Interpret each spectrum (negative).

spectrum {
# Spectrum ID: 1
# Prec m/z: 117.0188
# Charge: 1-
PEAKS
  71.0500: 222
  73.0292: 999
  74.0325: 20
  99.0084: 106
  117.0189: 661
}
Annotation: Ion formula C4H5O4-; adduct and structure open. It comes off at 46 s. CE 30.
Peaks: 73.0292: C3H5O2- (CO2 lost) | 99.0084: C4H3O3- (H2O lost) | 117.0189: C4H5O4- (precursor)

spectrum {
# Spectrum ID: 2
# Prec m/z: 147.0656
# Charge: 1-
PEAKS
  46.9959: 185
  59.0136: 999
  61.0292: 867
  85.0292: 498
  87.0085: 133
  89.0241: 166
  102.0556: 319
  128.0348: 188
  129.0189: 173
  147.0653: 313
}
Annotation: Ion formula C6H11O4-; adduct and structure open. It comes off at 47 s. CE 30.
Peaks: 59.0136: C2H3O2- (C4H8O2 lost) | 61.0292: C2H5O2- (C4H6O2 lost) | 85.0292: C4H5O2- (C2H6O2 lost) | 87.0085: C3H3O3- (C3H8O lost) | 89.0241: C3H5O3- (C3H6O lost) | 147.0653: C6H11O4- (precursor)

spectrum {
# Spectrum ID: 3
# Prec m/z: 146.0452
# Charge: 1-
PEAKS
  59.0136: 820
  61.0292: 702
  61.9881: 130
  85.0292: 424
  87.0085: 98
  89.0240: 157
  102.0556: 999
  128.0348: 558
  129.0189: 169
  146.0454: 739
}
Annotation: Ion formula C5H8NO4-; adduct and structure open. Possibly formed in the source. It comes off at 47 s. CE 30.
Peaks: 59.0136: C2H3O2- (C3H5NO2 lost) | 61.0292: C2H5O2- (C3H3NO2 lost) | 85.0292: C4H5O2- (CH3NO2 lost) | 87.0085: C3H3O3- (C2H5NO lost) | 89.0240: C3H5O3- (C2H3NO lost) | 102.0556: C4H8NO2- (CO2 lost) | 128.0348: C5H6NO3- (H2O lost) | 129.0189: C5H5O4- (NH3 lost) | 146.0454: C5H8NO4- (precursor)

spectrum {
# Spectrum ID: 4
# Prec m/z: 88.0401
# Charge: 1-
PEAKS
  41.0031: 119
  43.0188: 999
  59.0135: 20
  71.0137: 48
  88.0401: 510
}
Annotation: Ion formula C3H6NO2-; adduct and structure open. Possibly formed in the source. It comes off at 47 s. CE 30.
Peaks: 41.0031: C2HO- (CH5NO lost) | 43.0188: C2H3O- (CH3NO lost) | 71.0137: C3H3O2- (NH3 lost) | 88.0401: C3H6NO2- (precursor)

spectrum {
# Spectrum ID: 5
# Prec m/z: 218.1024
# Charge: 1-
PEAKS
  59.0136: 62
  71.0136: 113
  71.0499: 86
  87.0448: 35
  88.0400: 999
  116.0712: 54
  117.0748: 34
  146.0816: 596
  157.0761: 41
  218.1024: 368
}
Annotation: Putatively pantothenic acid (C9H17NO5, [M-H]-): CC(C)(CO)C(O)C(=O)NCCC(=O)O Isomers are not excluded. Belongs to Organooxygen compounds. It comes off at 47 s. CE 30.
Peaks: 59.0136: C2H3O2- acetate or sugar cross-ring ion | 71.0136: C3H3O2- | 71.0499: C4H7O- | 88.0400: C3H6NO2- | 116.0712: C5H10NO2- | 146.0816: C6H12NO3- (C3H4O2 lost) | 218.1024: C9H16NO5- (precursor)

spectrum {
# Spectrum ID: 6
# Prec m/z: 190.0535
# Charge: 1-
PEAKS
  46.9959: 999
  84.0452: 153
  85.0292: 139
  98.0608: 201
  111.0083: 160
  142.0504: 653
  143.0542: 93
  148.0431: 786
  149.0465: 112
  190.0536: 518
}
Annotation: C7H13NO3S, seen as [M-H]-. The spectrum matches N-acetyl-dl-methionine, CSCCC(NC(C)=O)C(=O)O (MSI level 2). Stereochemistry is not determined. Belongs to Organic acids and derivatives > Carboxylic acids and derivatives. It comes off at 47 s. CE 30.
Peaks: 46.9959: CH3S- | 84.0452: C4H6NO- | 98.0608: C5H8NO- (C2H4O2S lost) | 142.0504: C6H8NO3- (CH4S lost) | 148.0431: C5H10NO2S- (C2H2O lost) | 190.0536: C7H12NO3S- (precursor)

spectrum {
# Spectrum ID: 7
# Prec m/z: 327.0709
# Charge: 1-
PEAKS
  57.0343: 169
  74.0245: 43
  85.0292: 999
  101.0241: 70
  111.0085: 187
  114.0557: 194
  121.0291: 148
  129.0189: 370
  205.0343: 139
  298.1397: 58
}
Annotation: Ion C14H15O9-, likely [M-H]- of C14H16O9; structure open. It comes off at 47 s. CE 30.
Peaks: 57.0343: C3H5O- | 85.0292: C4H5O2- | 101.0241: C4H5O3- | 111.0085: C5H3O3- | 121.0291: C7H5O2- | 129.0189: C5H5O4- | 205.0343: C7H9O7-

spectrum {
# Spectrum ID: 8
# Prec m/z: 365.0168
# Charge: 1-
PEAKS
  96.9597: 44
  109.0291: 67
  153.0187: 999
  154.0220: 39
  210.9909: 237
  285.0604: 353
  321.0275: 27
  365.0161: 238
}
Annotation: Ion formula C12H13O11S-; adduct and structure open. It comes off at 47 s. CE 30.
Peaks: 96.9597: HO4S- | 109.0291: C6H5O2- | 153.0187: C7H5O4- | 210.9909: C5H7O7S- | 285.0604: C12H13O8- (SO3 lost) | 365.0161: C12H13O11S- (precursor)

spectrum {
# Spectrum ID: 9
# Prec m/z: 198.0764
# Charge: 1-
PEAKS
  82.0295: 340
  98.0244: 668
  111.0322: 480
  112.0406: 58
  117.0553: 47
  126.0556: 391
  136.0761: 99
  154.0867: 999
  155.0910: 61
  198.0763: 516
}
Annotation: Ion formula C9H12NO4-; adduct and structure open. It comes off at 47 s. CE 30.
Peaks: 82.0295: C4H4NO- | 98.0244: C4H4NO2- | 111.0322: C5H5NO2-• | 112.0406: C5H6NO2- (C4H6O2 lost) | 117.0553: C5H9O3- (C4H3NO lost) | 126.0556: C6H8NO2- (C3H4O2 lost) | 136.0761: C8H10NO- (CH2O3 lost) | 154.0867: C8H12NO2- (CO2 lost) | 198.0763: C9H12NO4- (precursor)

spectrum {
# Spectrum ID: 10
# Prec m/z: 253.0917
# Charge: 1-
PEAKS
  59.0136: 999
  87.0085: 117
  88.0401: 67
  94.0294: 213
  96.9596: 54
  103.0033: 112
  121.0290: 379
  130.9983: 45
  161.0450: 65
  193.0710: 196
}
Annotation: Ion formula C9H17O8-; adduct and structure open. It comes off at 48 s. CE 30.
Possible structures for C7H14O6 [M+CH3COO]- (probability): Methyl beta-galactoside, COC1OC(CO)C(O)C(O)C1O 0.06 | Quebrachitol, COC1C(O)C(O)C(O)C(O)C1O 0.05 | other 0.89
Peaks: 59.0136: C2H3O2- | 87.0085: C3H3O3- | 103.0033: C3H3O4- | 121.0290: C7H5O2- | 130.9983: C4H3O5- | 161.0450: C6H9O5- (C3H8O3 lost) | 193.0710: C7H13O6- (C2H4O2 lost)

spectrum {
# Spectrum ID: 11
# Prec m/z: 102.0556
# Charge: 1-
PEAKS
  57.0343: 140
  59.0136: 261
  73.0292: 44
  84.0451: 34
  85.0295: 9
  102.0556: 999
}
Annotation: Ion formula C4H8NO2-; adduct and structure open. It comes off at 48 s. CE 30.
Peaks: 57.0343: C3H5O- (CH3NO lost) | 59.0136: C2H3O2- (C2H5N lost) | 73.0292: C3H5O2- (CH3N lost) | 84.0451: C4H6NO- (H2O lost) | 102.0556: C4H8NO2- (precursor)

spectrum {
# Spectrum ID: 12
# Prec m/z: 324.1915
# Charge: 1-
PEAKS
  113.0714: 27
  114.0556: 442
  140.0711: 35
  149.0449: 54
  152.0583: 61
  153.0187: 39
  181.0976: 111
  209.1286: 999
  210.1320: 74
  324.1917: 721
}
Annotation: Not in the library, but it fragments like Val-pro-pro (CC(C)C(N)C(=O)N1CCCC1C(=O)N1CCCC1C(=O)O) offset by +14.0157 = +CH2. That gives C16H27N3O4 ([M-H]-). Likely change: one more CH2 (methylated form or homolog). The link is tentative. It comes off at 49 s. CE 30.
Peaks: 114.0556: C5H8NO2- | 140.0711: C7H10NO2- | 181.0976: C9H13N2O2- | 209.1286: C11H17N2O2- | 324.1917: C16H26N3O4- (precursor)

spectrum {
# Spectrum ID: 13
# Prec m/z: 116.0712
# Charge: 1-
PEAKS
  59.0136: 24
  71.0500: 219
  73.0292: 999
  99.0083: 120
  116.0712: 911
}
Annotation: Ion formula C5H10NO2-; adduct and structure open. Possibly formed in the source. It comes off at 49 s. CE 30.
Peaks: 71.0500: C4H7O- (CH3NO lost) | 73.0292: C3H5O2- (C2H5N lost) | 116.0712: C5H10NO2- (precursor)

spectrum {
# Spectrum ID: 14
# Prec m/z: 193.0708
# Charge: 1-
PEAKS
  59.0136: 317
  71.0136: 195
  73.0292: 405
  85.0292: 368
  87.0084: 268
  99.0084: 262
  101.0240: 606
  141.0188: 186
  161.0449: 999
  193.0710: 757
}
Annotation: C7H14O6, [M-H]-: Quebrachitol or an isomer (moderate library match). C1(OC)C(O)C(O)C(O)C(O)C1O. Belongs to Organic oxygen compounds / Organooxygen compounds. Co-elutes with scan 10, which gives this ion as a fragment: possibly formed in the source. It comes off at 49 s. CE 30.
Peaks: 59.0136: C2H3O2- | 71.0136: C3H3O2- | 73.0292: C3H5O2- | 85.0292: C4H5O2- | 87.0084: C3H3O3- | 99.0084: C4H3O3- (C3H10O3 lost) | 101.0240: C4H5O3- (C3H8O3 lost) | 141.0188: C6H5O4- (CH8O2 lost) | 161.0449: C6H9O5- (CH4O lost) | 193.0710: C7H13O6- (precursor)

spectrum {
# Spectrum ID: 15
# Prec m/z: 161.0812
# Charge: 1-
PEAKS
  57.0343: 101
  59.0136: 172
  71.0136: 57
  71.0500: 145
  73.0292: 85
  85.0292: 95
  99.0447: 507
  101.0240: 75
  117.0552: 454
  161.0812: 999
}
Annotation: Ion formula C7H13O4-; adduct and structure open. It comes off at 49 s. CE 30.
Peaks: 57.0343: C3H5O- | 59.0136: C2H3O2- | 71.0136: C3H3O2- (C4H10O2 lost) | 71.0500: C4H7O- (C3H6O3 lost) | 73.0292: C3H5O2- (C4H8O2 lost) | 85.0292: C4H5O2- (C3H8O2 lost) | 99.0447: C5H7O2- (C2H6O2 lost) | 101.0240: C4H5O3- (C3H8O lost) | 117.0552: C5H9O3- (C2H4O lost) | 161.0812: C7H13O4- (precursor)

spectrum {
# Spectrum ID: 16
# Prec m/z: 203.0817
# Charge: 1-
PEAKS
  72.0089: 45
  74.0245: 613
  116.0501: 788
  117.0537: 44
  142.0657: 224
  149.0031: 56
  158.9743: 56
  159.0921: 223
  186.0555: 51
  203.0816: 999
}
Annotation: Neutral formula C11H12N2O2 ([M-H]-); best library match Tryptophan, SMILES NC(Cc1c[nH]c2ccccc12)C(=O)O. Class: Organoheterocyclic compounds > Indoles and derivatives. It comes off at 49 s. CE 30.
Peaks: 72.0089: C2H2NO2- | 74.0245: C2H4NO2- glycinate | 116.0501: C8H6N- (C3H5NO2 lost) | 142.0657: C10H8N- (CH3NO2 lost) | 159.0921: C10H11N2- (CO2 lost) | 186.0555: C11H8NO2- (NH3 lost) | 203.0816: C11H11N2O2- (precursor)

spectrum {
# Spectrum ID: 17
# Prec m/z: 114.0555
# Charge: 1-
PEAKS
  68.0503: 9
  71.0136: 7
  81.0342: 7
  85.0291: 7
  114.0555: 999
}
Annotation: Ion formula C5H8NO2-; adduct and structure open. It comes off at 49 s. CE 30.
Peaks: 68.0503: C4H6N- (CH2O2 lost) | 71.0136: C3H3O2- (C2H5N lost) | 85.0291: C4H5O2- (CH3N lost) | 114.0555: C5H8NO2- (precursor)

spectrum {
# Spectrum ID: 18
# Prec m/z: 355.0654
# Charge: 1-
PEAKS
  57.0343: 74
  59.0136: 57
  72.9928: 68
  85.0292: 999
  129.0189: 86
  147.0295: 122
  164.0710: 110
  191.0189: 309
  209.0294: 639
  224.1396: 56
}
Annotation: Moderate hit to Coumaroyl + C6H9O8, O=C(C=Cc1ccc(O)cc1)OC(C(=O)O)C(O)C(O)C(O)C(=O)O; C15H16O10 as [M-H]-. The formula is firmer than the structure. Compound class: Organic oxygen compounds / Organooxygen compounds. It comes off at 50 s. CE 30.
Peaks: 59.0136: C2H3O2- | 85.0292: C4H5O2- | 129.0189: C5H5O4- | 147.0295: C5H7O5- | 191.0189: C6H7O7- | 209.0294: C6H9O8-

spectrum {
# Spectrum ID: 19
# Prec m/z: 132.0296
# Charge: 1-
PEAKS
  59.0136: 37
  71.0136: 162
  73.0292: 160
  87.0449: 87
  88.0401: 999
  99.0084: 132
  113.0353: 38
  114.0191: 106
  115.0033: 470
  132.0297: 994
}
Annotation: Ion formula C4H6NO4-; adduct and structure open. Likely class: Carboxylic acids and derivatives. It comes off at 50 s. CE 30.
Peaks: 71.0136: C3H3O2- (CH3NO2 lost) | 73.0292: C3H5O2- (CHNO2 lost) | 88.0401: C3H6NO2- (CO2 lost) | 114.0191: C4H4NO3- (H2O lost) | 115.0033: C4H3O4- (NH3 lost) | 132.0297: C4H6NO4- (precursor)

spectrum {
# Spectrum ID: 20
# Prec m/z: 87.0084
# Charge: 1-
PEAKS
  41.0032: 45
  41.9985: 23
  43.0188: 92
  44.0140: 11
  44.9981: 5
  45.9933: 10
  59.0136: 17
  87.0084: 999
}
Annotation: Ion formula C3H3O3-; adduct and structure open. It comes off at 50 s. CE 30.
Peaks: 41.0032: C2HO- (CH2O2 lost) | 43.0188: C2H3O- (CO2 lost) | 44.9981: CHO2- (C2H2O lost) | 59.0136: C2H3O2- (CO lost) | 87.0084: C3H3O3- (precursor)

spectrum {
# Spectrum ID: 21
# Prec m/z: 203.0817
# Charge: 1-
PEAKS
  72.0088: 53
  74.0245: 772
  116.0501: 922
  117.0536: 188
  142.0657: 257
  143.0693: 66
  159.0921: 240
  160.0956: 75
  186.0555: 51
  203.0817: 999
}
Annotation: Level 2: Tryptophan | C11H12N2O2 | [M-H]- | NC(Cc1c[nH]c2ccccc12)C(=O)O. Compound class: Indoles and derivatives. It comes off at 50 s. CE 30.
Peaks: 72.0088: C2H2NO2- | 74.0245: C2H4NO2- glycinate | 116.0501: C8H6N- (C3H5NO2 lost) | 142.0657: C10H8N- (CH3NO2 lost) | 159.0921: C10H11N2- (CO2 lost) | 186.0555: C11H8NO2- (NH3 lost) | 203.0817: C11H11N2O2- (precursor)

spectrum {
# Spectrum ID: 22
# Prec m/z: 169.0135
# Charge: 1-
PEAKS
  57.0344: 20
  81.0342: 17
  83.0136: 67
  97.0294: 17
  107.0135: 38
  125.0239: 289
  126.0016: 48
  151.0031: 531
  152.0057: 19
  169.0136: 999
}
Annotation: Ion C7H5O5-, likely [M-H]- of C7H6O5; structure open. Likely class: Benzene and substituted derivatives. It comes off at 50 s. CE 30.
Possible structures for C7H6O5 [M-H]- (probability): Phloroglucinol carboxylic acid, O=C(O)c1c(O)cc(O)cc1O 0.47 | 7-oxabicyclo[4.2.0]octa-1(6),2,4-triene-4,5,8,8-tetrol, Oc1ccc2c(c1O)OC2(O)O 0.12 | 2,3,6-trihydroxybenzoic acid, O=C(O)c1c(O)ccc(O)c1O 0.09 | 1,3-benzodioxole-2,2,5-triol, Oc1ccc2c(c1)OC(O)(O)O2 0.03 | other 0.29
Peaks: 83.0136: C4H3O2- (C3H2O3 lost) | 125.0239: C6H5O3- (CO2 lost) | 169.0136: C7H5O5- (precursor)

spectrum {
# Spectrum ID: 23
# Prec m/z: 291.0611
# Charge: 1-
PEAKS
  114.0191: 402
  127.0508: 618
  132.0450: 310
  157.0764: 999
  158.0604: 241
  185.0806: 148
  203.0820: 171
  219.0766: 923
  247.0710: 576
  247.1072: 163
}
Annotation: Ion C13H11N2O6-, likely [M-H]- of C13H12N2O6; structure open. It comes off at 51 s. CE 30.
Peaks: 114.0191: C4H4NO3- | 127.0508: C5H7N2O2- | 132.0450: C8H6NO- | 157.0764: C10H9N2- | 158.0604: C10H8NO- | 203.0820: C11H11N2O2- (C2O4 lost) | 219.0766: C11H11N2O3- (C2O3 lost) | 247.0710: C12H11N2O4- (CO2 lost)

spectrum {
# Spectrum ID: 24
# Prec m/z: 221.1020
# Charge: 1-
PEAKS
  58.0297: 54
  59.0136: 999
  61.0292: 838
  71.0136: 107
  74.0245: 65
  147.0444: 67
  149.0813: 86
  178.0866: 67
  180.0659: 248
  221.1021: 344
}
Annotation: Ion formula C9H17O6-; adduct and structure open. It comes off at 51 s. CE 30.
Peaks: 59.0136: C2H3O2- | 61.0292: C2H5O2- | 71.0136: C3H3O2- | 149.0813: C6H13O4- (C3H4O2 lost) | 221.1021: C9H17O6- (precursor)

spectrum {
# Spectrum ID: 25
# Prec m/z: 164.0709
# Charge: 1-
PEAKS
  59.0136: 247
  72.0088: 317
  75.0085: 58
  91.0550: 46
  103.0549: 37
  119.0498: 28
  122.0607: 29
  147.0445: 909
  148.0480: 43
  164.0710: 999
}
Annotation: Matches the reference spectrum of Phenylalanine. Formula C9H11NO2, ion [M-H]-, structure NC(Cc1ccccc1)C(=O)O. A positional isomer or stereoisomer could give the same spectrum. (Carboxylic acids and derivatives). It comes off at 51 s. CE 30.
Peaks: 72.0088: C2H2NO2- (C7H8 lost) | 91.0550: C7H7- (C2H3NO2 lost) | 147.0445: C9H7O2- (NH3 lost) | 164.0710: C9H10NO2- (precursor)

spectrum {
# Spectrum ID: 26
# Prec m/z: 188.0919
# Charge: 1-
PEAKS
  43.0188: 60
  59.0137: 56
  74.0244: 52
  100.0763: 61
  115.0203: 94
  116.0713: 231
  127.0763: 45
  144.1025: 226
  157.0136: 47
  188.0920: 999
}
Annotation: Ion formula C8H14NO4-; adduct and structure open. Likely class: Carboxylic acids and derivatives. It comes off at 51 s. CE 30.
Peaks: 43.0188: C2H3O- | 59.0137: C2H3O2- | 74.0244: C2H4NO2- | 100.0763: C5H10NO- (C3H4O3 lost) | 116.0713: C5H10NO2- (C3H4O2 lost) | 127.0763: C7H11O2- (CH3NO2 lost) | 144.1025: C7H14NO2- (CO2 lost) | 188.0920: C8H14NO4- (precursor)

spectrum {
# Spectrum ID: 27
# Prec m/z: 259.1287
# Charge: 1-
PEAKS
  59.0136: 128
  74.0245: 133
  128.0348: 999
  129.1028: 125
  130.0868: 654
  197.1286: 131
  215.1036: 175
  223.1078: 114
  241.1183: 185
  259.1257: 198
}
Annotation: Ion formula C11H19N2O5-; adduct and structure open. Likely class: Carboxylic acids and derivatives. It comes off at 52 s. CE 30.
Peaks: 59.0136: C2H3O2- | 74.0245: C2H4NO2- | 128.0348: C5H6NO3- | 129.1028: C6H13N2O- | 130.0868: C6H12NO2- | 197.1286: C10H17N2O2- (CH2O3 lost) | 215.1036: C9H15N2O4- (C2H4O lost) | 223.1078: C11H15N2O3- (2 H2O lost) | 241.1183: C11H17N2O4- (H2O lost)

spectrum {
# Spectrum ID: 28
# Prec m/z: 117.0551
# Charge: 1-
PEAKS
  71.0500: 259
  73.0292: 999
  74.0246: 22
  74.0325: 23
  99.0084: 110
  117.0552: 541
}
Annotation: Ion formula C5H9O3-; adduct and structure open. It comes off at 52 s. CE 30.
Peaks: 71.0500: C4H7O- (CH2O2 lost) | 73.0292: C3H5O2- (C2H4O lost) | 117.0552: C5H9O3- (precursor)

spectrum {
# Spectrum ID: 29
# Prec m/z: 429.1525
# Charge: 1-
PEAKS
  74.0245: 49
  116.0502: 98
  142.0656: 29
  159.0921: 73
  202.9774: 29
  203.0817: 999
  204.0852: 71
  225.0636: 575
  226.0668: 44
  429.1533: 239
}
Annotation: Level 2: Tryptophan | C11H12N2O2 | [2M+Na-2H]- | NC(Cc1c[nH]c2ccccc12)C(=O)O. Belongs to Organoheterocyclic compounds > Indoles and derivatives. It comes off at 52 s. CE 30.
Peaks: 116.0502: C8H6N- | 142.0656: C10H8N- | 159.0921: C10H11N2- | 203.0817: C11H11N2O2- | 225.0636: C11H10N2NaO2- | 429.1533: C22H22N4NaO4- (precursor)

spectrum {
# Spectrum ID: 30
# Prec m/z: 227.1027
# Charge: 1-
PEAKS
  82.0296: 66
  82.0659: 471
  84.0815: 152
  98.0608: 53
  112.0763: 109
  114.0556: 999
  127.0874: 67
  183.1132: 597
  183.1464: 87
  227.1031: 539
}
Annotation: Ion C10H15N2O4-, likely [M-H]- of C10H16N2O4; structure open. Likely class: Carboxylic acids and derivatives. It comes off at 52 s. CE 30.
Peaks: 82.0296: C4H4NO- | 82.0659: C5H8N- | 84.0815: C5H10N- | 98.0608: C5H8NO- | 112.0763: C6H10NO- | 114.0556: C5H8NO2- | 127.0874: C6H11N2O- | 183.1132: C9H15N2O2- (CO2 lost) | 227.1031: C10H15N2O4- (precursor)

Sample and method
Sample origin: Medicago sativa (alfalfa silage)
Instrument: Thermo Orbitrap Exploris 120
Study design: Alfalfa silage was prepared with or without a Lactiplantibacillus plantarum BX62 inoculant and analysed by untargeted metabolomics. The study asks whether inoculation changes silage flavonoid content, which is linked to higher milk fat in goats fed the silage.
Method: negative mode
Material: alfalfa silage
Treatment: no inoculation (water spray control)
Sample: sample source: CK Silage; factor: No inoculation
Study: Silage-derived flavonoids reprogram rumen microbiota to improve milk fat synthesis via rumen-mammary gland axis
